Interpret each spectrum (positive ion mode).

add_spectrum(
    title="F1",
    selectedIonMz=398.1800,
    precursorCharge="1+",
    data=[(289.144, 329, "C17H21O4+"), (299.128, 353, "C18H19O4+ (CH9NO4 lost)"), (317.139, 741, "C18H21O5+ (CH7NO3 lost)"), (321.132, 366, "C17H21O6+ (C2H7NO2 lost)"), (335.150, 614, "C18H23O6+ (CH5NO2 lost)"), (345.133, 571, "C19H21O6+ (2 H2O + NH3 lost)"), (345.171, 368), (363.144, 999, "C19H23O7+ (H2O + NH3 lost)"), (363.182, 358), (381.155, 731, "C19H25O8+ (NH3 lost)")]
)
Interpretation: C19H28NO8+; most likely C19H24O8 as [M+NH4]+. No structure assigned. (p = 0.94). Elutes at 316 s.

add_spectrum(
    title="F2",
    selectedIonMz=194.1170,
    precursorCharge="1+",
    data=[(107.049, 41, "C7H7O+ (C4H9NO lost)"), (107.086, 29, "C8H11+ (C3H5NO2 lost)"), (121.101, 17), (135.044, 560, "C8H7O2+ (C3H9N lost)"), (135.080, 27, "C9H11O+ (C2H5NO lost)"), (135.117, 24), (136.048, 54), (149.096, 26), (177.091, 21, "C11H13O2+ (NH3 lost)"), (194.118, 999, "precursor")]
)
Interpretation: Level 3: related to the [M+H]+ ion of Dimoxamine, CCC(N)Cc1cc(OC)c(C)cc1OC, with -C2H6 (-30.0470 Da). So [M+H]+ of C11H15NO2. The link is tentative. Elutes at 329 s.

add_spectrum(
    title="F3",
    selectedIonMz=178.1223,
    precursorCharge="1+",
    data=[(88.022, 14), (91.054, 159, "C7H7+ (C4H9NO lost)"), (92.058, 13), (119.049, 506, "C8H7O+ (C3H9N lost)"), (119.086, 16), (120.053, 60), (133.101, 16), (137.096, 13), (151.075, 15), (178.123, 999, "precursor")]
)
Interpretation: Ion formula C11H16NO+; adduct and structure open. (p = 1.00). Elutes at 307 s.

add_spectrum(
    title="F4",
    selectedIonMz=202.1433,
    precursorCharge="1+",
    data=[(83.086, 102, "C6H11+"), (97.101, 310, "C7H13+"), (107.085, 268, "C8H11+ (C2H9NO3 lost)"), (124.112, 92, "C8H14N+ (C2H6O3 lost)"), (125.096, 485, "C8H13O+ (C2H7NO2 lost)"), (135.080, 261, "C9H11O+ (CH9NO2 lost)"), (142.123, 121, "C8H16NO+ (C2H4O2 lost)"), (153.091, 215, "C9H13O2+ (CH7NO lost)"), (170.118, 999, "C9H16NO2+ (CH4O lost)"), (171.121, 127)]
)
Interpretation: C10H20NO3+; most likely C10H19NO3 as [M+H]+. No structure assigned. Class: Fatty Acyls. (p = 0.99). Elutes at 328 s.
Candidates for C10H19NO3 [M+H]+, with the chance of each: methyl 9-amino-9-oxononanoate, COC(=O)CCCCCCCC(N)=O: 42%; 10-amino-10-oxodecanoic acid, NC(=O)CCCCCCCCC(=O)O: 3%; 8-amino-3,6-dimethyl-8-oxooctanoic acid, CC(CCC(C)CC(=O)O)CC(N)=O: 3%; something else: 52%

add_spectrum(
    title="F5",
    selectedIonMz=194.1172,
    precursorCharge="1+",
    data=[(93.070, 16), (107.049, 47, "C7H7O+ (C4H9NO lost)"), (107.086, 24, "C8H11+ (C3H5NO2 lost)"), (121.101, 27, "C9H13+ (C2H3NO2 lost)"), (135.044, 537, "C8H7O2+ (C3H9N lost)"), (135.080, 34, "C9H11O+ (C2H5NO lost)"), (136.047, 56), (149.096, 46, "C10H13O+ (CH3NO lost)"), (177.091, 50, "C11H13O2+ (NH3 lost)"), (194.117, 999, "precursor")]
)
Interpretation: Ion formula C11H16NO2+; adduct and structure open. (p = 0.99). Elutes at 311 s.

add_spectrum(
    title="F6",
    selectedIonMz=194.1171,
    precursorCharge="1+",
    data=[(93.070, 28, "C7H9+"), (107.049, 48, "C7H7O+ (C4H9NO lost)"), (107.085, 26, "C8H11+ (C3H5NO2 lost)"), (121.101, 22), (135.044, 573, "C8H7O2+ (C3H9N lost)"), (135.080, 28, "C9H11O+ (C2H5NO lost)"), (135.117, 24, "C10H15+ (CHNO2 lost)"), (136.047, 63), (149.096, 28, "C10H13O+ (CH3NO lost)"), (194.118, 999, "precursor")]
)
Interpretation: Ion formula C11H16NO2+; adduct and structure open. (p = 0.99). Elutes at 317 s.

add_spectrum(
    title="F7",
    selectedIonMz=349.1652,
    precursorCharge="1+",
    data=[(199.112, 130, "C14H15O+"), (215.107, 134, "C14H15O2+"), (257.153, 133, "C17H21O2+ (C2H4O4 lost)"), (285.148, 212, "C18H21O3+ (CH2O2 + H2O lost)"), (303.159, 140, "C18H23O4+ (CH2O2 lost)"), (309.166, 244), (313.144, 189, "C19H21O4+ (2 H2O lost)"), (331.154, 266, "C19H23O5+ (H2O lost)"), (332.152, 237), (349.164, 999, "precursor")]
)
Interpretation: C19H25O6+; most likely C19H24O6 as [M+H]+. No structure assigned. (p = 0.91). Elutes at 311 s.

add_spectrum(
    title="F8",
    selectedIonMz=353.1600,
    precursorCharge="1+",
    data=[(117.091, 558, "C6H13O2+"), (230.141, 318), (271.133, 331, "C17H19O3+ (CH6O4 lost)"), (289.143, 468, "C17H21O4+ (CH2O2 + H2O lost)"), (309.226, 305), (317.138, 384, "C18H21O5+ (2 H2O lost)"), (319.153, 481), (335.149, 454, "C18H23O6+ (H2O lost)"), (337.165, 460), (353.157, 999, "precursor")]
)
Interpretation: Ion formula C18H25O7+; adduct and structure open. This ion alone may not settle the call. (p = 0.95). Elutes at 326 s.

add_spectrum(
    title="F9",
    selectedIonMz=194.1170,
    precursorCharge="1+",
    data=[(107.049, 47, "C7H7O+ (C4H9NO lost)"), (107.086, 24, "C8H11+ (C3H5NO2 lost)"), (121.101, 26, "C9H13+ (C2H3NO2 lost)"), (135.044, 567, "C8H7O2+ (C3H9N lost)"), (135.080, 34, "C9H11O+ (C2H5NO lost)"), (135.117, 18), (136.047, 70), (149.096, 44, "C10H13O+ (CH3NO lost)"), (177.091, 38, "C11H13O2+ (NH3 lost)"), (194.117, 999, "precursor")]
)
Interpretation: Ion formula C11H16NO2+; adduct and structure open. (p = 0.99). Elutes at 305 s.

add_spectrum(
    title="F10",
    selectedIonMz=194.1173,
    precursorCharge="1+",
    data=[(93.070, 19), (107.049, 48, "C7H7O+ (C4H9NO lost)"), (107.086, 22, "C8H11+ (C3H5NO2 lost)"), (121.101, 20), (135.044, 556, "C8H7O2+ (C3H9N lost)"), (135.080, 27, "C9H11O+ (C2H5NO lost)"), (136.047, 61), (149.096, 30), (177.091, 31, "C11H13O2+ (NH3 lost)"), (194.117, 999, "precursor")]
)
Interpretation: Level 3: related to the [M+H]+ ion of Dimoxamine, CCC(N)Cc1cc(OC)c(C)cc1OC, with -C2H6 (-30.0470 Da). Ion C11H16NO2+, neutral C11H15NO2. The formula is firmer than the structure. Elutes at 299 s.

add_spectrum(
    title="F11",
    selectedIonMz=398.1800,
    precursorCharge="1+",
    data=[(271.132, 354, "C17H19O3+"), (289.143, 371, "C17H21O4+"), (299.127, 541, "C18H19O4+ (CH9NO4 lost)"), (303.122, 374, "C17H19O5+ (C2H9NO3 lost)"), (317.138, 870, "C18H21O5+ (CH7NO3 lost)"), (335.149, 728, "C18H23O6+ (CH5NO2 lost)"), (345.133, 764, "C19H21O6+ (2 H2O + NH3 lost)"), (345.171, 342), (363.144, 999, "C19H23O7+ (H2O + NH3 lost)"), (381.156, 472, "C19H25O8+ (NH3 lost)")]
)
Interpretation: C19H28NO8+; most likely C19H24O8 as [M+NH4]+. No structure assigned. (p = 0.92). Elutes at 308 s.

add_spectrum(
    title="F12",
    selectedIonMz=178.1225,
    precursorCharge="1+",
    data=[(88.022, 15), (91.054, 163, "C7H7+ (C4H9NO lost)"), (92.058, 17), (105.070, 17), (119.049, 498, "C8H7O+ (C3H9N lost)"), (119.086, 17), (120.052, 58), (133.101, 22, "C10H13+ (CH3NO lost)"), (161.096, 13), (178.123, 999, "precursor")]
)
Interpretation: Ion formula C11H16NO+; adduct and structure open. (p = 1.00). Elutes at 319 s.

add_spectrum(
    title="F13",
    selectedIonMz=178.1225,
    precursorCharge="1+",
    data=[(88.022, 18), (91.054, 151, "C7H7+ (C4H9NO lost)"), (92.058, 13), (105.070, 17), (119.049, 479, "C8H7O+ (C3H9N lost)"), (119.086, 14), (120.052, 51), (133.101, 33, "C10H13+ (CH3NO lost)"), (161.096, 16), (178.123, 999, "precursor")]
)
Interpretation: Ion formula C11H16NO+; adduct and structure open. (p = 1.00). Elutes at 301 s.

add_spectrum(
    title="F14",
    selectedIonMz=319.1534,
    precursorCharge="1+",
    data=[(107.086, 115, "C8H11+"), (157.101, 73, "C12H13+"), (171.117, 139, "C13H15+"), (173.096, 110, "C12H13O+"), (205.123, 73, "C13H17O2+"), (213.128, 111, "C15H17O+"), (273.149, 233, "C17H21O3+ (CH2O2 lost)"), (301.143, 199, "C18H21O4+ (H2O lost)"), (302.142, 120), (319.153, 999, "precursor")]
)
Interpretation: Ion formula C18H23O5+; adduct and structure open. (p = 0.98). Elutes at 329 s.

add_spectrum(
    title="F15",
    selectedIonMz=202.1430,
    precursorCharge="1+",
    data=[(83.086, 126, "C6H11+"), (97.101, 374, "C7H13+"), (107.086, 296, "C8H11+ (C2H9NO3 lost)"), (125.096, 545, "C8H13O+ (C2H7NO2 lost)"), (135.080, 263, "C9H11O+ (CH9NO2 lost)"), (142.123, 134, "C8H16NO+ (C2H4O2 lost)"), (152.107, 79, "C9H14NO+ (CH6O2 lost)"), (153.091, 220, "C9H13O2+ (CH7NO lost)"), (170.118, 999, "C9H16NO2+ (CH4O lost)"), (171.121, 135)]
)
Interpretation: C10H20NO3+; most likely C10H19NO3 as [M+H]+. No structure assigned. Class: Fatty Acyls. (p = 0.98). Elutes at 322 s.
Candidates for C10H19NO3 [M+H]+, with the chance of each: methyl 9-amino-9-oxononanoate, COC(=O)CCCCCCCC(N)=O: 42%; 10-amino-10-oxodecanoic acid, NC(=O)CCCCCCCCC(=O)O: 3%; 8-amino-3,6-dimethyl-8-oxooctanoic acid, CC(CCC(C)CC(=O)O)CC(N)=O: 3%; something else: 52%

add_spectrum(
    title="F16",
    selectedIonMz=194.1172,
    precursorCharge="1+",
    data=[(93.070, 15), (107.049, 50, "C7H7O+ (C4H9NO lost)"), (107.085, 30, "C8H11+ (C3H5NO2 lost)"), (121.101, 18), (135.044, 563, "C8H7O2+ (C3H9N lost)"), (135.079, 25, "C9H11O+ (C2H5NO lost)"), (135.116, 27, "C10H15+ (CHNO2 lost)"), (136.048, 60), (149.096, 28, "C10H13O+ (CH3NO lost)"), (194.117, 999, "precursor")]
)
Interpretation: Ion formula C11H16NO2+; adduct and structure open. (p = 0.99). Elutes at 323 s.

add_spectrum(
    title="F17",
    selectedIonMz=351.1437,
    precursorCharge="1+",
    data=[(145.101, 157, "C11H13+"), (171.117, 223, "C13H15+"), (287.128, 276, "C17H19O4+ (CH2O2 + H2O lost)"), (289.143, 158, "C17H21O4+ (CH2O3 lost)"), (305.138, 160, "C17H21O5+ (CH2O2 lost)"), (333.133, 300, "C18H21O6+ (H2O lost)"), (333.171, 182), (334.169, 198), (335.151, 258), (351.142, 999, "precursor")]
)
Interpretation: C18H23O7+; most likely C18H22O7 as [M+H]+. No structure assigned. (p = 0.91). Elutes at 308 s.
Candidates for C18H22O7 [M+H]+, with the chance of each: CC(C)C1OC(=O)C2=C1C(O)C1OC(=O)C3(C)C(O)C4OC4C2(C)C13: 7%; CC(O)C1OC(=O)C=C2C3(C)C(O)CCC4(C)C(=O)OC(C43)C3OC213: 6%; CC1C(=O)OC2CC34C5CC(C(C)(C)C)C3C(=O)OC4(C(=O)O5)C21O: 6%; CCc1oc(=O)cc2c1CC1OC(=O)C3(C)C(O)C(O)C(O)C2(C)C13: 5%; something else: 76%

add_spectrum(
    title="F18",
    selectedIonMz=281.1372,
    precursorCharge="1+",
    data=[(101.060, 363, "C5H9O2+"), (119.086, 123, "C9H11+"), (195.138, 250, "C12H19O2+ (C3H2O3 lost)"), (203.107, 114, "C13H15O2+ (C2H6O3 lost)"), (217.123, 146, "C14H17O2+ (CH2O2 + H2O lost)"), (235.133, 163, "C14H19O3+ (CH2O2 lost)"), (245.117, 119, "C15H17O3+ (2 H2O lost)"), (263.127, 188, "C15H19O4+ (H2O lost)"), (264.159, 158), (281.137, 999, "precursor")]
)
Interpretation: C15H21O5+; most likely C15H20O5 as [M+H]+. No structure assigned. (p = 0.84). Elutes at 325 s.

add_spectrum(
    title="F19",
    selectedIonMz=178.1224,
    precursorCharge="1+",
    data=[(88.022, 16), (91.054, 159, "C7H7+ (C4H9NO lost)"), (105.070, 15), (119.049, 481, "C8H7O+ (C3H9N lost)"), (119.086, 17), (120.052, 52), (128.951, 13), (133.101, 21, "C10H13+ (CH3NO lost)"), (161.095, 11), (178.123, 999, "precursor")]
)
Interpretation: Ion formula C11H16NO+; adduct and structure open. (p = 1.00). Elutes at 325 s.

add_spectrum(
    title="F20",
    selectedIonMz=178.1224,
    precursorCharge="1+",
    data=[(88.022, 15), (91.054, 154, "C7H7+ (C4H9NO lost)"), (119.049, 483, "C8H7O+ (C3H9N lost)"), (119.086, 15), (120.052, 55), (133.065, 13), (133.101, 27, "C10H13+ (CH3NO lost)"), (137.096, 12), (161.096, 15), (178.123, 999, "precursor")]
)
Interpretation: Ion formula C11H16NO+; adduct and structure open. (p = 1.00). Elutes at 313 s.

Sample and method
Source given for the study: environmental samples
Instrument: Q Exactive
Preparation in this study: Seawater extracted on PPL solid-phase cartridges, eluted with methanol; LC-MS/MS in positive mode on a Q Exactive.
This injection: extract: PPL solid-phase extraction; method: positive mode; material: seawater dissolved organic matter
Project: Marine DOM Hawaii K-Bay Survey
Tags: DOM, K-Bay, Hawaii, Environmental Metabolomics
